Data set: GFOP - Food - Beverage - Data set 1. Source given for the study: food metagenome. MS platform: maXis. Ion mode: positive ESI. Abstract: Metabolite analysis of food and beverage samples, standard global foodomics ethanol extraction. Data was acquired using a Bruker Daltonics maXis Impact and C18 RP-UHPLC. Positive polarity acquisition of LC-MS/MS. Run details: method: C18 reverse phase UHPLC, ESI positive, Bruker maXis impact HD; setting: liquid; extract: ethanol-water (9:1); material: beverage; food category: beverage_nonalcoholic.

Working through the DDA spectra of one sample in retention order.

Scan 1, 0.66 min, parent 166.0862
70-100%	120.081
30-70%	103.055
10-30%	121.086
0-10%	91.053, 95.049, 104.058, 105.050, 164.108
C9H11NO2, seen as [M+H]+; assigned to Phenylalanine, NC(Cc1ccccc1)C(=O)O. Likely class: Carboxylic acids and derivatives. Estimated probability 0.93.
Ranked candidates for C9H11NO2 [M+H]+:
- 93% Phenylalanine, NC(Cc1ccccc1)C(=O)O
- 7% not listed
Peak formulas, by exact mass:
- m/z 91.053 C7H7+ benzyl/tropylium
- m/z 95.049 C6H7O+
- m/z 103.055 C8H7+
- m/z 120.081 C8H10N+ phenylalanine immonium

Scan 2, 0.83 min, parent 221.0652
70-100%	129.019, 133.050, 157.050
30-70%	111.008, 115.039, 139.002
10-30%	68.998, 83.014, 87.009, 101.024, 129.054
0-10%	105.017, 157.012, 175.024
C8H13O7+; most likely C8H12O7 as [M+H]+. No structure assigned. Likely class: Carboxylic acids and derivatives. Estimated probability 0.96.
Ranked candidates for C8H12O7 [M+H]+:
- 40% 2-(2-ethoxy-2-oxoethyl)-2-hydroxybutanedioic acid, CCOC(=O)CC(O)(CC(=O)O)C(=O)O
- 4% Citronensauredimethylester, COC(=O)CC(O)(CC(=O)OC)C(=O)O
- 3% 3-ethoxycarbonyl-3-hydroxypentanedioic acid, CCOC(=O)C(O)(CC(=O)O)CC(=O)O
- 53% not listed
Peak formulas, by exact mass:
- m/z 68.998 C3HO2+
- m/z 83.014 C4H3O2+
- m/z 87.009 C3H3O3+
- m/z 101.024 C4H5O3+
- m/z 105.017 C3H5O4+
- m/z 111.008 C5H3O3+
- m/z 115.039 C5H7O3+
- m/z 129.019 C5H5O4+
- m/z 129.054 C6H9O3+
- m/z 133.050 C5H9O4+
- m/z 157.012 C6H5O5+
- m/z 157.050 C7H9O4+
- m/z 175.024 C6H7O6+

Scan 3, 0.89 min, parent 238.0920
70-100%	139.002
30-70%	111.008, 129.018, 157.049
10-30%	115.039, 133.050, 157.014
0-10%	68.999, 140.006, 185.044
C8H16NO7+; most likely C8H12O7 as [M+NH4]+. No structure assigned. Likely class: Carboxylic acids and derivatives. Estimated probability 1.00.
Ranked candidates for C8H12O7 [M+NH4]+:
- 24% 2-(2-ethoxy-2-oxoethyl)-2-hydroxybutanedioic acid, CCOC(=O)CC(O)(CC(=O)O)C(=O)O
- 6% 3-ethoxycarbonyl-3-hydroxypentanedioic acid, CCOC(=O)C(O)(CC(=O)O)CC(=O)O
- 70% not listed
Peak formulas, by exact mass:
- m/z 68.999 C3HO2+
- m/z 111.008 C5H3O3+
- m/z 115.039 C5H7O3+
- m/z 129.018 C5H5O4+
- m/z 133.050 C5H9O4+
- m/z 157.014 C6H5O5+
- m/z 157.049 C7H9O4+
- m/z 185.044 C8H9O5+

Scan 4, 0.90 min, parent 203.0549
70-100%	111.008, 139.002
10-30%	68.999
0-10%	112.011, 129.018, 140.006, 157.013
C8H11O6+; most likely C8H10O6 as [M+H]+. No structure assigned. Likely class: Carboxylic acids and derivatives. Estimated probability 0.90.
Ranked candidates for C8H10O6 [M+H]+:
- 30% Ethyl aconitate, CCOC(=O)C=C(CC(=O)O)C(=O)O
- 22% 3-ethoxycarbonylpent-2-enedioic acid, CCOC(=O)C(=CC(=O)O)CC(=O)O
- 5% 2-(3-ethoxy-3-oxopropylidene)propanedioic acid, CCOC(=O)CC=C(C(=O)O)C(=O)O
- 43% not listed
Peak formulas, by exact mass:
- m/z 68.999 C3HO2+
- m/z 111.008 C5H3O3+
- m/z 129.018 C5H5O4+
- m/z 157.013 C6H5O5+

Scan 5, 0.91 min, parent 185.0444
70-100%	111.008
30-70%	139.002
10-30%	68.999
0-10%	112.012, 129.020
Ion formula C8H9O5+; adduct and structure open. Estimated probability 1.00.
Peak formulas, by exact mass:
- m/z 111.008 C5H3O3+

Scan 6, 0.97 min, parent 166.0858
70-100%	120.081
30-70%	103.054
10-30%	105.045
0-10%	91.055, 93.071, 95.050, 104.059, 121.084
C9H11NO2, seen as [M+H]+; assigned to Phenylalanine, NC(Cc1ccccc1)C(=O)O. Likely class: Carboxylic acids and derivatives. Estimated probability 0.94.
Ranked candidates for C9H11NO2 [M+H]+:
- 94% Phenylalanine, NC(Cc1ccccc1)C(=O)O
- 6% not listed
Peak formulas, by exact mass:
- m/z 91.055 C7H7+ benzyl/tropylium
- m/z 93.071 C7H9+ (*Cc1ccccc1)
- m/z 95.050 C6H7O+
- m/z 103.054 C8H7+
- m/z 120.081 C8H10N+ phenylalanine immonium

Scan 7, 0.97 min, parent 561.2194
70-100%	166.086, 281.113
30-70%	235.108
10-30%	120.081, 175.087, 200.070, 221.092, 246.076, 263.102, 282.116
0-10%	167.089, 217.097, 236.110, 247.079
Ion formula C26H33N4O10+; adduct and structure open. Likely class: Carboxylic acids and derivatives. Estimated probability 1.00.
Peak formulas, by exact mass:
- m/z 120.081 C8H10N+
- m/z 166.086 C9H12NO2+
- m/z 175.087 C10H11N2O+
- m/z 200.070 C12H10NO2+
- m/z 217.097 C12H13N2O2+
- m/z 221.092 C11H13N2O3+
- m/z 235.108 C12H15N2O3+
- m/z 246.076 C13H12NO4+
- m/z 263.102 C13H15N2O4+
- m/z 281.113 C13H17N2O5+

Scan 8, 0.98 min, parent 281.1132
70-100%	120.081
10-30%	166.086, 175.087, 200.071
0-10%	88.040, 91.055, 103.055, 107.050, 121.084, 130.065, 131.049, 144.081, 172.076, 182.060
Asp-Phe, NC(CC(=O)O)C(=O)NC(Cc1ccccc1)C(=O)O or a close isomer (C13H16N2O5, [M+H]+). Likely class: Carboxylic acids and derivatives. Estimated probability 0.99.
Ranked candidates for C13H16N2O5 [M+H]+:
- 99% Asp-Phe, NC(CC(=O)O)C(=O)NC(Cc1ccccc1)C(=O)O
- 1% not listed
Peak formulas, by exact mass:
- m/z 88.040 C3H6NO2+
- m/z 91.055 C7H7+
- m/z 103.055 C8H7+
- m/z 120.081 C8H10N+
- m/z 130.065 C9H8N+
- m/z 131.049 C9H7O+
- m/z 166.086 C9H12NO2+
- m/z 172.076 C11H10NO+
- m/z 175.087 C10H11N2O+
- m/z 182.060 C12H8NO+
- m/z 200.071 C12H10NO2+

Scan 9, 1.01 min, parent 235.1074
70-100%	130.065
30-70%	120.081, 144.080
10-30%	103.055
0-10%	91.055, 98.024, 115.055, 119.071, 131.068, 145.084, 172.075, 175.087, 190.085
Ion formula C12H15N2O3+; adduct and structure open. Likely class: Carboxylic acids and derivatives. May be an in-source fragment. Estimated probability 0.99.
Peak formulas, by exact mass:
- m/z 91.055 C7H7+
- m/z 98.024 C4H4NO2+
- m/z 103.055 C8H7+
- m/z 119.071 C5H11O3+
- m/z 120.081 C8H10N+
- m/z 130.065 C9H8N+
- m/z 144.080 C10H10N+
- m/z 172.075 C11H10NO+
- m/z 175.087 C10H11N2O+
- m/z 190.085 C11H12NO2+

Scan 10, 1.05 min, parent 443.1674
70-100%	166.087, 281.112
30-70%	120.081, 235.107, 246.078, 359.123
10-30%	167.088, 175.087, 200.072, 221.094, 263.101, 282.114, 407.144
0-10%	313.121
C19H27N2O10+; most likely C19H26N2O10 as [M+H]+. No structure assigned. Estimated probability 0.93.
Peak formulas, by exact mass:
- m/z 120.081 C8H10N+
- m/z 166.087 C9H12NO2+
- m/z 175.087 C10H11N2O+
- m/z 200.072 C12H10NO2+
- m/z 235.107 C12H15N2O3+
- m/z 246.078 C13H12NO4+
- m/z 263.101 C13H15N2O4+
- m/z 281.112 C13H17N2O5+
- m/z 313.121 C17H17N2O4+
- m/z 359.123 C18H19N2O6+
- m/z 407.144 C19H23N2O8+

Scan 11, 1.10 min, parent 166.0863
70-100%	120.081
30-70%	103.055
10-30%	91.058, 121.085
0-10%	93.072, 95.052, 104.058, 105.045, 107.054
C9H11NO2, seen as [M+H]+; assigned to Phenylalanine, NC(Cc1ccccc1)C(=O)O. Likely class: Carboxylic acids and derivatives. Estimated probability 0.94.
Ranked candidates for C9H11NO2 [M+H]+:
- 94% Phenylalanine, NC(Cc1ccccc1)C(=O)O
- 6% not listed
Peak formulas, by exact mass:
- m/z 103.055 C8H7+
- m/z 120.081 C8H10N+ phenylalanine immonium

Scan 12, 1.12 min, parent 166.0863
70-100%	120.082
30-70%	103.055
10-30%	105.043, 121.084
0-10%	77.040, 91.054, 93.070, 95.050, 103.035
C9H11NO2, seen as [M+H]+; assigned to Phenylalanine, NC(Cc1ccccc1)C(=O)O. Likely class: Carboxylic acids and derivatives. Estimated probability 0.93.
Ranked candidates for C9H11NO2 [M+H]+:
- 93% Phenylalanine, NC(Cc1ccccc1)C(=O)O
- 7% not listed
Peak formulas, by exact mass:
- m/z 91.054 C7H7+ benzyl/tropylium
- m/z 93.070 C7H9+ (*Cc1ccccc1)
- m/z 103.055 C8H7+
- m/z 120.082 C8H10N+ phenylalanine immonium

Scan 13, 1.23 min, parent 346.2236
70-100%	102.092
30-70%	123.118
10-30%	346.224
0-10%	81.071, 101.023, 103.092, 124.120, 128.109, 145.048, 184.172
C17H32NO6+; most likely C17H31NO6 as [M+H]+. No structure assigned. Estimated probability 0.99.
Ranked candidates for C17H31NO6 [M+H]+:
- 16% CC1(C)CC(OC(=O)CCC(=O)OCCO)CC(C)(C)N1CCO (in silico)
- 5% CC1(C)CC(OCCOC(=O)CCC(=O)O)CC(C)(C)N1CCO (in silico)
- 79% not listed
Peak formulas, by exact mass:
- m/z 81.071 C6H9+
- m/z 101.023 C4H5O3+
- m/z 102.092 C5H12NO+
- m/z 123.118 C9H15+
- m/z 128.109 C7H14NO+
- m/z 145.048 C6H9O4+
- m/z 184.172 C11H22NO+
- m/z 346.224 C17H32NO6+ precursor

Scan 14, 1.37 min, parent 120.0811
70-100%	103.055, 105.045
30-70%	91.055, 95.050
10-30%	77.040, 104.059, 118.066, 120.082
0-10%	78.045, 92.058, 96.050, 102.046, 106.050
Ion formula C8H10N+; adduct and structure open. Estimated probability 1.00.
Peak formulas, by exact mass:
- m/z 77.040 C6H5+
- m/z 91.055 C7H7+
- m/z 103.055 C8H7+
- m/z 120.082 C8H10N+ precursor

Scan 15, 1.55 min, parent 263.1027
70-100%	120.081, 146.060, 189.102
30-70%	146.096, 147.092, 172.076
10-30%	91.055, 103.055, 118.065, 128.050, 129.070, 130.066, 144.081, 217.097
C13H15N2O4+; most likely C13H14N2O4 as [M+H]+. No structure assigned. Estimated probability 0.98.
Ranked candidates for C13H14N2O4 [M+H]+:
- 11% O=C(O)CC1NC(=O)C(Cc2ccccc2)NC1=O
- 6% 2-(3-amino-2,5-dioxopyrrolidin-1-yl)-3-phenylpropanoic acid, NC1CC(=O)N(C(Cc2ccccc2)C(=O)O)C1=O
- 4% 6-amino-3-benzyl-1,4-oxazocane-2,5,8-trione, NC1CC(=O)OC(=O)C(Cc2ccccc2)NC1=O
- 79% not listed
Peak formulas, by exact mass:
- m/z 91.055 C7H7+
- m/z 103.055 C8H7+
- m/z 118.065 C8H8N+
- m/z 120.081 C8H10N+
- m/z 128.050 C9H6N+
- m/z 129.070 C10H9+
- m/z 130.066 C9H8N+
- m/z 144.081 C10H10N+
- m/z 146.060 C9H8NO+
- m/z 146.096 C10H12N+
- m/z 147.092 C9H11N2+
- m/z 172.076 C11H10NO+
- m/z 189.102 C11H13N2O+
- m/z 217.097 C12H13N2O2+

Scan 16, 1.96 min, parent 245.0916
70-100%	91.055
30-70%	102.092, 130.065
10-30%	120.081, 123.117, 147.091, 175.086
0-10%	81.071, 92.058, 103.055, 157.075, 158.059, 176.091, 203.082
Ion formula C13H13N2O3+; adduct and structure open. Estimated probability 0.99.
Peak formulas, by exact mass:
- m/z 81.071 C6H9+
- m/z 91.055 C7H7+
- m/z 103.055 C8H7+
- m/z 120.081 C8H10N+
- m/z 130.065 C9H8N+
- m/z 147.091 C9H11N2+
- m/z 157.075 C10H9N2+
- m/z 158.059 C10H8NO+
- m/z 175.086 C10H11N2O+
- m/z 203.082 C11H11N2O2+

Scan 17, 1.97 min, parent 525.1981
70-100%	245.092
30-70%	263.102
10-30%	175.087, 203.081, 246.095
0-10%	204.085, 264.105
Ion formula C26H29N4O8+; adduct and structure open. Likely class: Carboxylic acids and derivatives. Estimated probability 1.00.
Peak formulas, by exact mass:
- m/z 175.087 C10H11N2O+
- m/z 203.081 C11H11N2O2+
- m/z 245.092 C13H13N2O3+
- m/z 263.102 C13H15N2O4+

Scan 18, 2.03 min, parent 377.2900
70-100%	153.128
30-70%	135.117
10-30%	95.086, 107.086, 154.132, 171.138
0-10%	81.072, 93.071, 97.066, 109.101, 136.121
Ion formula C20H41O6+; adduct and structure open. Estimated probability 1.00.
Ranked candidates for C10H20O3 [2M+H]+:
- 17% p-Menthane-1,2,8-triol, CC(C)(O)C1CCC(C)(O)C(O)C1
- 7% Mullilam diol, CC(C)C1(O)CCC(C)(O)C(O)C1
- 3% 4-(2-hydroxypropan-2-yl)-1-methylcyclohexane-1,3-diol, CC1(O)CCC(C(C)(C)O)C(O)C1
- 73% not listed
Peak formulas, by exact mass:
- m/z 93.071 C7H9+
- m/z 95.086 C7H11+
- m/z 97.066 C6H9O+
- m/z 107.086 C8H11+
- m/z 109.101 C8H13+
- m/z 135.117 C10H15+
- m/z 153.128 C10H17O+
- m/z 171.138 C10H19O2+

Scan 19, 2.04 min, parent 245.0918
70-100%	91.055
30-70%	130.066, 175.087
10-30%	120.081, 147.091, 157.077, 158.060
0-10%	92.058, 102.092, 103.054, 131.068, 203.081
Ion formula C13H13N2O3+; adduct and structure open. Estimated probability 0.99.
Peak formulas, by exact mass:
- m/z 91.055 C7H7+
- m/z 103.054 C8H7+
- m/z 120.081 C8H10N+
- m/z 130.066 C9H8N+
- m/z 147.091 C9H11N2+
- m/z 157.077 C10H9N2+
- m/z 158.060 C10H8NO+
- m/z 175.087 C10H11N2O+
- m/z 203.081 C11H11N2O2+

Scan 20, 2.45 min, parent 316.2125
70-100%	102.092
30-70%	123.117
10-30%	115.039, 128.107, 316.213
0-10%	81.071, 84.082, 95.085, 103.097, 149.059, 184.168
C16H30NO5+; most likely C16H29NO5 as [M+H]+. No structure assigned. Likely class: Fatty Acyls. Estimated probability 0.91.
Ranked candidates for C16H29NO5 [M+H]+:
- 11% COC(=O)CCC(=O)OCCN1C(C)(C)CC(O)CC1(C)C
- 3% CC1(C)CC(OC(=O)CCCC(=O)O)CC(C)(C)N1CCO (in silico)
- 3% COC(=O)CCC(=O)OC1CC(C)(C)N(CCO)C(C)(C)C1 (in silico)
- 83% not listed
Peak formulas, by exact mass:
- m/z 81.071 C6H9+
- m/z 84.082 C5H10N+
- m/z 102.092 C5H12NO+
- m/z 115.039 C5H7O3+
- m/z 123.117 C9H15+
- m/z 128.107 C7H14NO+
- m/z 149.059 C9H9O2+
- m/z 316.213 C16H30NO5+ precursor

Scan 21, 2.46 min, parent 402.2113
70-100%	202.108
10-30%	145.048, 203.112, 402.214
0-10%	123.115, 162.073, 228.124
C19H32NO8+; most likely C19H31NO8 as [M+H]+. No structure assigned. Likely class: Carboxylic acids and derivatives. Estimated probability 0.98.
Ranked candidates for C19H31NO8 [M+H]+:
- 22% CC1(C)CC(OC(=O)CCC(=O)O)CC(C)(C)N1CCOC(=O)CCC(=O)O (in silico)
- 78% not listed
Peak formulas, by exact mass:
- m/z 145.048 C6H9O4+
- m/z 202.108 C9H16NO4+
- m/z 228.124 C11H18NO4+
- m/z 402.214 C19H32NO8+ precursor

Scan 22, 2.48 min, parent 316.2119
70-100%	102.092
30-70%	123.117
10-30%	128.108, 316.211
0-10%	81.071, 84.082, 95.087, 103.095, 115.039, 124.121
C16H30NO5+; most likely C16H29NO5 as [M+H]+. No structure assigned. Likely class: Fatty Acyls. Estimated probability 0.91.
Ranked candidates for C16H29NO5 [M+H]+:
- 11% COC(=O)CCC(=O)OCCN1C(C)(C)CC(O)CC1(C)C
- 3% CC1(C)CC(OC(=O)CCCC(=O)O)CC(C)(C)N1CCO (in silico)
- 3% COC(=O)CCC(=O)OC1CC(C)(C)N(CCO)C(C)(C)C1 (in silico)
- 83% not listed
Peak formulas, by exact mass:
- m/z 81.071 C6H9+
- m/z 84.082 C5H10N+
- m/z 102.092 C5H12NO+
- m/z 115.039 C5H7O3+
- m/z 123.117 C9H15+
- m/z 128.108 C7H14NO+
- m/z 316.211 C16H30NO5+ precursor

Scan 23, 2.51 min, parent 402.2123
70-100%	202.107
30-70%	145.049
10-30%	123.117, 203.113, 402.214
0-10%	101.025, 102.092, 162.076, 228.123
C19H32NO8+; most likely C19H31NO8 as [M+H]+. No structure assigned. Likely class: Carboxylic acids and derivatives. Estimated probability 0.98.
Ranked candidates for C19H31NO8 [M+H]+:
- 22% CC1(C)CC(OC(=O)CCC(=O)O)CC(C)(C)N1CCOC(=O)CCC(=O)O (in silico)
- 78% not listed
Peak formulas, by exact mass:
- m/z 101.025 C4H5O3+
- m/z 102.092 C5H12NO+
- m/z 123.117 C9H15+
- m/z 145.049 C6H9O4+
- m/z 162.076 C6H12NO4+
- m/z 202.107 C9H16NO4+
- m/z 228.123 C11H18NO4+
- m/z 402.214 C19H32NO8+ precursor

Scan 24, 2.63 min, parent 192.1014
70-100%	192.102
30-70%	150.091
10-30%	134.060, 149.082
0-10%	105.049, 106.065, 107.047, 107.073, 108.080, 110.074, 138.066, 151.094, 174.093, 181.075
Ion formula C11H14NO2+; adduct and structure open. Likely class: Pyridines and derivatives. Estimated probability 1.00.
Peak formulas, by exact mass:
- m/z 106.065 C7H8N+
- m/z 108.080 C7H10N+
- m/z 134.060 C8H8NO+
- m/z 150.091 C9H12NO+
- m/z 174.093 C11H12NO+
- m/z 192.102 C11H14NO2+ precursor

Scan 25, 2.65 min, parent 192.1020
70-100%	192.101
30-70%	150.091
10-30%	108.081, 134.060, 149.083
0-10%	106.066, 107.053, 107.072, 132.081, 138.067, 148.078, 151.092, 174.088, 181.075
Ion formula C11H14NO2+; adduct and structure open. Likely class: Pyridines and derivatives. Estimated probability 1.00.
Peak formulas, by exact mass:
- m/z 106.066 C7H8N+
- m/z 108.081 C7H10N+
- m/z 134.060 C8H8NO+
- m/z 150.091 C9H12NO+
- m/z 192.101 C11H14NO2+ precursor

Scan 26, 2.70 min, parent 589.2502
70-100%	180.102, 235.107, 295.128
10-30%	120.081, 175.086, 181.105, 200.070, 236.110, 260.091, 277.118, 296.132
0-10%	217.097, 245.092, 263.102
Ion formula C28H37N4O10+; adduct and structure open. Likely class: Carboxylic acids and derivatives. Estimated probability 1.00.
Peak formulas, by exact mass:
- m/z 120.081 C8H10N+
- m/z 175.086 C10H11N2O+
- m/z 180.102 C10H14NO2+
- m/z 200.070 C12H10NO2+
- m/z 217.097 C12H13N2O2+
- m/z 235.107 C12H15N2O3+
- m/z 245.092 C13H13N2O3+
- m/z 260.091 C14H14NO4+

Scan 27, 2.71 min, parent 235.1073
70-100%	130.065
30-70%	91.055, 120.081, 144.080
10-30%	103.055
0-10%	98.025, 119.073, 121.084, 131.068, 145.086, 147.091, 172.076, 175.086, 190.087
Ion formula C12H15N2O3+; adduct and structure open. Likely class: Carboxylic acids and derivatives. Estimated probability 0.99.
Ranked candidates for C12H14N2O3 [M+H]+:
- 7% 2-benzyl-6-oxo-1,3-diazinane-4-carboxylic acid, O=C1CC(C(=O)O)NC(Cc2ccccc2)N1
- 5% O=C(O)CC1NCC(c2ccccc2)NC1=O (in silico)
- 88% not listed
Peak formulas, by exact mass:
- m/z 91.055 C7H7+
- m/z 98.025 C4H4NO2+
- m/z 103.055 C8H7+
- m/z 120.081 C8H10N+
- m/z 130.065 C9H8N+
- m/z 144.080 C10H10N+
- m/z 147.091 C9H11N2+
- m/z 172.076 C11H10NO+
- m/z 175.086 C10H11N2O+
- m/z 190.087 C11H12NO2+

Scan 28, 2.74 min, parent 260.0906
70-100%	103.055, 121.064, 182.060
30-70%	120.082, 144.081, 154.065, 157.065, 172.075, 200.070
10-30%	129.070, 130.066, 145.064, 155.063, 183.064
C14H14NO4+; most likely C14H13NO4 as [M+H]+. No structure assigned. Likely class: Carboxylic acids and derivatives. Estimated probability 0.99.
Ranked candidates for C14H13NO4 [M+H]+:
- 39% methyl 2-(2,5-dioxopyrrol-1-yl)-3-phenylpropanoate, COC(=O)C(Cc1ccccc1)N1C(=O)C=CC1=O
- 61% not listed
Peak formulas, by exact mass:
- m/z 103.055 C8H7+
- m/z 120.082 C8H10N+
- m/z 121.064 C8H9O+
- m/z 129.070 C10H9+
- m/z 130.066 C9H8N+
- m/z 144.081 C10H10N+
- m/z 145.064 C10H9O+
- m/z 154.065 C11H8N+
- m/z 157.065 C11H9O+
- m/z 172.075 C11H10NO+
- m/z 182.060 C12H8NO+
- m/z 200.070 C12H10NO2+

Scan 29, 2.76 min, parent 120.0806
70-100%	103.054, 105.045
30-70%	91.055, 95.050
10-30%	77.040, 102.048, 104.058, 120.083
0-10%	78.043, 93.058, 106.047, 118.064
Ion formula C8H10N+; adduct and structure open. Estimated probability 1.00.
Peak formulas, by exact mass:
- m/z 77.040 C6H5+
- m/z 91.055 C7H7+
- m/z 103.054 C8H7+

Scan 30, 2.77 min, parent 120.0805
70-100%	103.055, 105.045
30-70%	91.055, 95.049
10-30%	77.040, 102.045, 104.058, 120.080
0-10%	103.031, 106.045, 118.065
Ion formula C8H10N+; adduct and structure open. Estimated probability 1.00.
Peak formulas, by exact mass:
- m/z 77.040 C6H5+
- m/z 91.055 C7H7+
- m/z 103.055 C8H7+
- m/z 120.080 C8H10N+ precursor

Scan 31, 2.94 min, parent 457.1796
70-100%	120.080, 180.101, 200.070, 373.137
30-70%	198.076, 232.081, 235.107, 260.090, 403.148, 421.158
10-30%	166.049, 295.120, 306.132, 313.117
C20H29N2O10+; most likely C20H28N2O10 as [M+H]+. No structure assigned. Likely class: Carboxylic acids and derivatives. Estimated probability 0.97.
Ranked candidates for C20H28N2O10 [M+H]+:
- 17% COC(=O)C(Cc1ccccc1)NC(=O)C(CC(=O)O)NCC(=O)C(O)C(O)C(O)CO (in silico)
- 5% COC(=O)C(Cc1ccccc1)NC(=O)C(N)CC(=O)OC(C=O)C(O)C(O)C(O)CO
- 3% COC(=O)C(Cc1ccccc1)NC(=O)C(N)CC(=O)OCC(=O)C(O)C(O)C(O)CO
- 75% not listed
Peak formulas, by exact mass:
- m/z 120.080 C8H10N+
- m/z 166.049 C8H8NO3+
- m/z 180.101 C10H14NO2+
- m/z 198.076 C9H12NO4+
- m/z 200.070 C12H10NO2+
- m/z 232.081 C9H14NO6+
- m/z 235.107 C12H15N2O3+
- m/z 260.090 C14H14NO4+
- m/z 306.132 C16H20NO5+
- m/z 403.148 C20H23N2O7+
- m/z 421.158 C20H25N2O8+

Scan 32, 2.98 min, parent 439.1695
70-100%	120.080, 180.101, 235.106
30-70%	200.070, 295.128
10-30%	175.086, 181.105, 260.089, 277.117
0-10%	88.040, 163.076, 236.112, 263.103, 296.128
Ion formula C20H27N2O9+; adduct and structure open. Another ion of the same compound would help confirm this. Estimated probability 0.92.
Peak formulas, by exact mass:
- m/z 88.040 C3H6NO2+
- m/z 120.080 C8H10N+
- m/z 163.076 C10H11O2+
- m/z 175.086 C10H11N2O+
- m/z 180.101 C10H14NO2+
- m/z 200.070 C12H10NO2+
- m/z 235.106 C12H15N2O3+
- m/z 263.103 C13H15N2O4+
- m/z 277.117 C14H17N2O4+
- m/z 295.128 C14H19N2O5+

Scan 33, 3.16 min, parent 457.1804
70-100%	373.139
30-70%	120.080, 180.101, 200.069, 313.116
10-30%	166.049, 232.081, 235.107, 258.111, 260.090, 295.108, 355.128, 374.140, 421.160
C20H29N2O10+; most likely C20H28N2O10 as [M+H]+. No structure assigned. Likely class: Carboxylic acids and derivatives. Estimated probability 0.97.
Ranked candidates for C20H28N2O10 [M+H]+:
- 17% COC(=O)C(Cc1ccccc1)NC(=O)C(CC(=O)O)NCC(=O)C(O)C(O)C(O)CO (in silico)
- 5% COC(=O)C(Cc1ccccc1)NC(=O)C(N)CC(=O)OC(C=O)C(O)C(O)C(O)CO
- 3% COC(=O)C(Cc1ccccc1)NC(=O)C(N)CC(=O)OCC(=O)C(O)C(O)C(O)CO
- 75% not listed
Peak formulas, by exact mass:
- m/z 120.080 C8H10N+
- m/z 166.049 C8H8NO3+
- m/z 180.101 C10H14NO2+
- m/z 200.069 C12H10NO2+
- m/z 232.081 C9H14NO6+
- m/z 235.107 C12H15N2O3+
- m/z 258.111 C15H16NO3+
- m/z 260.090 C14H14NO4+
- m/z 295.108 C17H15N2O3+
- m/z 355.128 C19H19N2O5+
- m/z 373.139 C19H21N2O6+
- m/z 421.160 C20H25N2O8+
